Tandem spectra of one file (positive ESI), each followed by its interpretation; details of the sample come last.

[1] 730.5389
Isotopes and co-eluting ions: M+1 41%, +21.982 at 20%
184.0735 (100%) C5H15NO4P+
86.0965 (10%) C5H12N+
125.0000 (6%) C2H6O4P+
Call: Ion formula C40H77NO8P+; adduct and structure open. Likely class: Glycerophospholipids. Retention 17.8 min. Energy setting: 32.

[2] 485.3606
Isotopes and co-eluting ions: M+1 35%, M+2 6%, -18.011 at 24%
485.3618 (100%) precursor
219.0629 (28%) C10H12NaO4+
467.3499 (12%) C29H48NaO3+ (H2O lost)
441.3709 (3%) C28H50NaO2+ (CO2 lost)
53.9253 (3%)
175.0735 (2%) C9H12NaO2+
313.9562 (2%)
219.1116 (1%)
53.9317 (1%)
201.0498 (1%)
163.8391 (1%)
Call: Best ion formula, uncertain: C29H50NaO4+. Retention 17.8 min. Energy setting: 32.
Ranked candidates for C29H50O4 [M+Na]+: 0.35 Alpha-Tocospiro A, CC(=O)C1(O)C(C)=C(C)C(=O)C12CCC(C)(CCCC(C)CCCC(C)CCCC(C)C)O2; 0.13 CC1=C2CCC(C)(CCCC(C)CCCC(C)CCCC(C)C)OC23OC3(C)C(C)(O)C1=O; 0.04 CC1=C(C)C2(OO)OC(C)(CCCC(C)CCCC(C)CCCC(C)C)CCC2=C(C)C1=O; 0.03 CC(=O)C12OC(C)(CCCC(C)CCCC(C)CCCC(C)C)CCC1(O)C(=O)C(C)=C2C; 0.45 something else

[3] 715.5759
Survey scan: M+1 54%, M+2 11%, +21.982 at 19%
184.0736 (100%) C5H15NO4P+
86.0965 (9%) C5H12N+
125.0001 (7%) C2H6O4P+
Call: SM 35:2;O2, C40H79N2O6P, [M+H]+; sphingomyelin by its class-specific fragments. Retention 17.8 min. Energy setting: 32.

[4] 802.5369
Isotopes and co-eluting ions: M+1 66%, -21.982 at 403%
146.9819 (100%) C2H5NaO4P+
619.4703 (85%)
86.0965 (51%) C5H12N+
743.4625 (32%) C41H69NaO8P+ (C3H9N lost)
802.5339 (25%) precursor
311.2587 (10%) C19H35O3+
597.4877 (8%)
81.0699 (8%) C6H9+
95.0855 (8%) C7H11+
91.0544 (7%) C7H7+
184.0736 (6%)
67.0545 (6%) C5H7+
71.0730 (6%)
93.0702 (6%) C7H9+
Call: Lipid PC 36:5 (C44H78NO8P, [M+Na]+); chains and positions are not fixed. Retention 17.8 min. Energy setting: 32.

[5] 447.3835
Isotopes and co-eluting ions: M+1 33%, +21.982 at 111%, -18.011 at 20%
165.0912 (100%) C10H13O2+
135.0806 (31%) C9H11O+
429.3727 (30%) C29H49O2+ (H2O lost)
163.0759 (21%) C10H11O2+
181.0860 (8%) C10H13O3+
107.0857 (7%) C8H11+
205.1235 (3%)
139.0753 (3%)
401.3781 (3%)
163.1104 (3%)
153.0906 (3%)
177.0912 (3%)
149.0962 (2%)
57.0702 (2%)
Call: Ion formula C29H51O3+; adduct and structure open. Retention 17.8 min. Energy setting: 32.

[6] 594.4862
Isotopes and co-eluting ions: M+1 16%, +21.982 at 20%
104.1071 (100%) C5H14NO+
594.4879 (29%) precursor
184.0735 (18%) C5H15NO4P+
86.0965 (12%) C5H12N+
125.0002 (8%) C2H6O4P+
60.0811 (4%)
Call: Ion formula C32H69NO6P+; adduct and structure open. Likely class: Glycerophospholipids. Retention 17.8 min. Energy setting: 32.

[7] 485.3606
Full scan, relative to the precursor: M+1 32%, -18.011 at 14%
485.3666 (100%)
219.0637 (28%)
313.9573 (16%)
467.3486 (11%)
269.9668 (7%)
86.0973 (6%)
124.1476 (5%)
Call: Unassigned. Retention 17.8 min. Energy setting: 32.

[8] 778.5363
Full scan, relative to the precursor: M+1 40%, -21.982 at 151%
146.9819 (100%) C2H5NaO4P+
595.4703 (41%)
86.0965 (36%) C5H12N+
719.4623 (20%) C39H69NaO8P+ (C3H9N lost)
778.5370 (19%) precursor
573.4882 (11%) C37H65O4+
95.0857 (7%) C7H11+
81.0700 (7%) C6H9+
67.0544 (4%) C5H7+
93.0700 (4%) C7H9+
57.0702 (4%)
71.0730 (4%)
109.1014 (4%)
121.1014 (3%)
Call: Ion C42H78NNaO8P+, likely [M+Na]+ of C42H78NO8P; structure open. Likely class: Glycerophospholipids. Retention 17.9 min. Energy setting: 32.

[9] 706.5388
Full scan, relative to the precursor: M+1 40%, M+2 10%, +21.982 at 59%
184.0735 (100%) C5H15NO4P+
86.0964 (10%) C5H12N+
125.0000 (7%) C2H6O4P+
185.0766 (3%)
Call: Lipid: PC 30:0 (C38H76NO8P, [M+H]+). Retention 17.9 min. Energy setting: 32.

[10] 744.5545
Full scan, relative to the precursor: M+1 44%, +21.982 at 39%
184.0735 (100%) C5H15NO4P+
86.0965 (10%) C5H12N+
125.0000 (7%) C2H6O4P+
Call: Ion C41H79NO8P+, likely [M+H]+ of C41H78NO8P; structure open. Likely class: Glycerophospholipids. Retention 17.9 min. Energy setting: 32.

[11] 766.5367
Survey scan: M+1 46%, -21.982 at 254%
146.9818 (100%) C2H5NaO4P+
583.4698 (42%)
86.0964 (35%) C5H12N+
766.5359 (23%) precursor
707.4624 (22%) C38H69NaO8P+ (C3H9N lost)
561.4876 (15%)
95.0856 (10%) C7H11+
81.0700 (8%) C6H9+
67.0545 (6%) C5H7+
57.0702 (5%) C4H9+
109.1013 (5%) C8H13+
184.0732 (5%)
71.0730 (4%)
465.2366 (4%)
Call: Ion C41H78NNaO8P+, likely [M+Na]+ of C41H78NO8P; structure open. Likely class: Glycerophospholipids. Retention 17.9 min. Energy setting: 32.

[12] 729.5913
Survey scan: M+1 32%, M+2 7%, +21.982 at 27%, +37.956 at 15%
184.0735 (100%) C5H15NO4P+
86.0965 (10%) C5H12N+
125.0000 (7%) C2H6O4P+
Call: [M+H]+ of SM 36:2;O2, C41H81N2O6P (rule-based lipid annotation). Retention 18.0 min. Energy setting: 32.

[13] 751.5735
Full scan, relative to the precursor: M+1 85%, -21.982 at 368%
568.5068 (100%) C36H67NNaO2+
692.4997 (55%) C38H72NNaO6P+ (C3H9N lost)
146.9819 (42%) C2H5NaO4P+
86.0965 (39%) C5H12N+
751.5717 (28%) precursor
528.5149 (5%) C36H66NO+
71.0730 (4%)
308.2949 (2%)
Call: Ion formula C41H81N2NaO6P+; adduct and structure open. Likely class: Sphingolipids. Retention 18.0 min. Energy setting: 32.

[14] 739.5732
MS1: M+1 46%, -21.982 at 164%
556.5071 (100%) C35H67NNaO2+
680.4980 (74%) C37H72NNaO6P+ (C3H9N lost)
146.9817 (43%) C2H5NaO4P+
86.0965 (41%) C5H12N+
739.5696 (35%) precursor
71.0733 (4%)
184.0744 (4%)
534.5156 (4%)
516.5199 (4%)
280.2640 (3%)
680.7688 (2%)
95.0849 (2%)
Call: Ion C40H81N2NaO6P+, likely [M+Na]+ of C40H81N2O6P; structure open. Likely class: Sphingolipids. Retention 18.0 min. Energy setting: 32.

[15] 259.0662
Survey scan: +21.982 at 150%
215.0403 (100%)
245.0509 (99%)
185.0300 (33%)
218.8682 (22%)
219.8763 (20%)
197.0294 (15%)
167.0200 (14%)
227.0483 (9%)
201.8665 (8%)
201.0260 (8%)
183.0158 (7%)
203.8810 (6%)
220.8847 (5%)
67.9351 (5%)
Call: No annotation. Retention 18.0 min. Energy setting: 32.

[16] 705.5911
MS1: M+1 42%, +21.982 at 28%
184.0734 (100%) C5H15NO4P+
86.0964 (9%) C5H12N+
124.9999 (6%) C2H6O4P+
Call: SM 34:0;O2, C39H81N2O6P, [M+H]+; sphingomyelin by its class-specific fragments. Retention 18.1 min. Energy setting: 32.

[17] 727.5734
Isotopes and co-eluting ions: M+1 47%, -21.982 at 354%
544.5069 (100%) C34H67NNaO2+
146.9819 (99%) C2H5NaO4P+
668.4993 (92%) C36H72NNaO6P+ (C3H9N lost)
86.0965 (55%) C5H12N+
727.5716 (46%) precursor
522.5249 (13%) C34H68NO2+
71.0731 (6%)
Call: Ion C39H81N2NaO6P+, likely [M+Na]+ of C39H81N2O6P; structure open. Retention 18.1 min. Energy setting: 32.

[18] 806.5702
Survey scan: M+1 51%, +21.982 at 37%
184.0736 (100%) C5H15NO4P+
86.0965 (10%) C5H12N+
125.0001 (7%) C2H6O4P+
Call: Lipid PC 38:6 (C46H80NO8P, [M+H]+); chains and positions are not fixed. Retention 18.1 min. Energy setting: 32.

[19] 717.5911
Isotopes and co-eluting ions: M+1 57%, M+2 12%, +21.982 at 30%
184.0736 (100%) C5H15NO4P+
86.0965 (10%) C5H12N+
125.0001 (7%) C2H6O4P+
Call: SM 35:1;O2, C40H81N2O6P, [M+H]+; sphingomyelin by its class-specific fragments. Retention 18.1 min. Energy setting: 32.

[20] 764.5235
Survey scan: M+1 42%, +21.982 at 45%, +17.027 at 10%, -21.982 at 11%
184.0735 (100%) C5H15NO4P+
623.5039 (39%) C41H67O4+
86.0964 (10%) C5H12N+
95.0855 (7%) C7H11+
91.0544 (7%) C7H7+
124.9999 (7%) C2H6O4P+
81.0699 (6%) C6H9+
57.0702 (5%) C4H9+
71.0857 (5%) C5H11+
67.0544 (5%) C5H7+
79.0543 (5%) C6H7+
131.0856 (4%) C10H11+
93.0701 (4%) C7H9+
117.0700 (4%) C9H9+
Call: Ion formula C43H75NO8P+; adduct and structure open. Likely class: Glycerophospholipids. Retention 18.1 min. Energy setting: 32.

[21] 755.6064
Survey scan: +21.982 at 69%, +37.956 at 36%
184.0736 (100%) C5H15NO4P+
86.0966 (9%) C5H12N+
125.0000 (8%) C2H6O4P+
146.9814 (4%)
Call: Lipid SM 38:3;O2 (C43H83N2O6P, [M+H]+); chains and positions are not fixed. Retention 18.1 min. Energy setting: 32.

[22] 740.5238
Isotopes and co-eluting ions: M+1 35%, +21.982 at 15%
599.5045 (100%) C39H67O4+
313.2740 (75%) C19H37O3+
184.0735 (25%) C5H15NO4P+
95.0858 (19%) C7H11+
91.0541 (16%) C7H7+
119.0861 (15%) C9H11+
81.0697 (15%) C6H9+
57.0701 (14%) C4H9+
67.0546 (13%) C5H7+
71.0858 (12%) C5H11+
203.1794 (12%) C15H23+
105.0704 (11%) C8H9+
109.1017 (10%) C8H13+
93.0705 (10%) C7H9+
Call: Ion formula C41H75NO8P+; adduct and structure open. Likely class: Glycerophospholipids. Retention 18.2 min. Energy setting: 32.

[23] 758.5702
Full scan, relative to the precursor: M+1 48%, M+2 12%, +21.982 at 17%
184.0736 (100%) C5H15NO4P+
86.0965 (10%) C5H12N+
125.0000 (7%) C2H6O4P+
Call: Lipid PC 34:2 (C42H80NO8P, [M+H]+); chains and positions are not fixed. Retention 18.2 min. Energy setting: 32.

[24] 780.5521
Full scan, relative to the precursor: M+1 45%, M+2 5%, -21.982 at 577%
146.9820 (100%) C2H5NaO4P+
597.4858 (39%)
86.0965 (36%) C5H12N+
721.4787 (21%) C39H71NaO8P+ (C3H9N lost)
780.5526 (21%) precursor
575.5043 (12%) C37H67O4+
95.0857 (9%) C7H11+
81.0699 (9%) C6H9+
67.0544 (7%) C5H7+
57.0701 (5%) C4H9+
71.0732 (5%)
109.1016 (4%) C8H13+
71.0856 (4%)
85.1012 (3%)
Call: Ion formula C42H80NNaO8P+; adduct and structure open. Retention 18.2 min. Energy setting: 32.

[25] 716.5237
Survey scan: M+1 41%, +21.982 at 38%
575.5037 (100%) C37H67O4+
95.0856 (18%) C7H11+
81.0701 (16%) C6H9+
109.1013 (11%) C8H13+
67.0543 (10%) C5H7+
57.0702 (8%) C4H9+
71.0859 (6%) C5H11+
123.1165 (6%) C9H15+
184.0743 (6%) C5H15NO4P+
85.1014 (6%) C6H13+
306.2798 (5%) C20H36NO+
83.0855 (5%) C6H11+
239.2374 (4%) C16H31O+
69.0698 (4%) C5H9+
Call: Ion formula C39H75NO8P+; adduct and structure open. Likely class: Glycerophospholipids. Retention 18.2 min. Energy setting: 32.

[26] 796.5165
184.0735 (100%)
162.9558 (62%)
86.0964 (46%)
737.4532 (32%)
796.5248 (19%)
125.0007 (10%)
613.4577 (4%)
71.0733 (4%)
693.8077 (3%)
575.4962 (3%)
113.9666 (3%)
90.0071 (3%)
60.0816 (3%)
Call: Not annotated. Retention 18.2 min. Energy setting: 32.

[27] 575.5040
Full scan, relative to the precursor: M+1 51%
575.5040 (100%) precursor
95.0856 (51%) C7H11+
81.0700 (39%) C6H9+
67.0545 (31%) C5H7+
109.1014 (25%) C8H13+
57.0702 (23%) C4H9+
71.0857 (20%) C5H11+
85.1014 (14%) C6H13+
123.1169 (14%) C9H15+
83.0857 (14%) C6H11+
69.0701 (12%) C5H9+
97.1013 (10%) C7H13+
93.0702 (9%) C7H9+
239.2391 (8%)
Call: Ion formula C37H67O4+; adduct and structure open. Likely class: Glycerolipids. Retention 18.2 min. Energy setting: 32.

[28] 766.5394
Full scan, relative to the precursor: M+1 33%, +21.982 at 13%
184.0735 (100%) C5H15NO4P+
625.5189 (88%) C41H69O4+
339.2895 (40%) C21H39O3+
86.0963 (19%) C5H12N+
95.0854 (19%) C7H11+
91.0546 (15%) C7H7+
81.0700 (14%) C6H9+
93.0700 (13%) C7H9+
69.0702 (12%) C5H9+
582.5223 (12%)
67.0544 (11%) C5H7+
119.0859 (11%) C9H11+
83.0853 (10%) C6H11+
79.0543 (10%) C6H7+
Call: Ion formula C43H77NO8P+; adduct and structure open. Retention 18.3 min. Energy setting: 32.

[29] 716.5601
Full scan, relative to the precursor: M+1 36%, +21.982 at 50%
184.0735 (100%) C5H15NO4P+
86.0965 (9%) C5H12N+
125.0001 (6%) C2H6O4P+
Call: Level 3: PC O-32:2 | C40H78NO7P | [M+H]+. Retention 18.3 min. Energy setting: 32.

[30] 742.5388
601.5197 (100%) C39H69O4+
184.0737 (25%) C5H15NO4P+
81.0701 (21%) C6H9+
95.0857 (21%) C7H11+
67.0544 (16%) C5H7+
109.1014 (12%) C8H13+
69.0701 (11%) C5H9+
83.0856 (10%) C6H11+
121.1015 (9%) C9H13+
135.1175 (8%) C10H15+
93.0701 (8%) C7H9+
97.1012 (7%) C7H13+
306.2787 (6%) C20H36NO+
123.1170 (6%) C9H15+
Call: Ion formula C41H77NO8P+; adduct and structure open. Retention 18.3 min. Energy setting: 32.

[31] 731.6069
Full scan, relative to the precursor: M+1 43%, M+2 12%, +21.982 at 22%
184.0735 (100%) C5H15NO4P+
86.0965 (9%) C5H12N+
125.0000 (7%) C2H6O4P+
Call: SM 36:1;O2, C41H83N2O6P, [M+H]+; sphingomyelin by its class-specific fragments. Retention 18.4 min. Energy setting: 32.

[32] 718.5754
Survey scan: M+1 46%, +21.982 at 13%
184.0736 (100%) C5H15NO4P+
86.0965 (9%) C5H12N+
125.0000 (6%) C2H6O4P+
184.1018 (3%)
Call: Level 3: PC O-32:1 | C40H80NO7P | [M+H]+. Only the total of carbons and double bonds is known. Retention 18.4 min. Energy setting: 32.

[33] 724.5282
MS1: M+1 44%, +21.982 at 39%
361.2737 (100%) C23H37O3+
364.2608 (46%) C18H39NO4P+
91.0543 (23%) C7H7+
119.0856 (22%) C9H11+
266.2842 (22%) C18H36N+
95.0856 (21%) C7H11+
81.0699 (21%) C6H9+
93.0700 (20%) C7H9+
67.0544 (19%) C5H7+
79.0543 (18%) C6H7+
203.1795 (17%) C15H23+
105.0699 (17%) C8H9+
133.1013 (14%) C10H13+
107.0856 (13%) C8H11+
Call: Ion formula C41H75NO7P+; adduct and structure open. Likely class: Glycerophospholipids. Retention 18.4 min. Energy setting: 32.

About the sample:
Organism: Homo sapiens
Mass spectrometer: Thermo Q Exactive HF-X Orbitrap
Study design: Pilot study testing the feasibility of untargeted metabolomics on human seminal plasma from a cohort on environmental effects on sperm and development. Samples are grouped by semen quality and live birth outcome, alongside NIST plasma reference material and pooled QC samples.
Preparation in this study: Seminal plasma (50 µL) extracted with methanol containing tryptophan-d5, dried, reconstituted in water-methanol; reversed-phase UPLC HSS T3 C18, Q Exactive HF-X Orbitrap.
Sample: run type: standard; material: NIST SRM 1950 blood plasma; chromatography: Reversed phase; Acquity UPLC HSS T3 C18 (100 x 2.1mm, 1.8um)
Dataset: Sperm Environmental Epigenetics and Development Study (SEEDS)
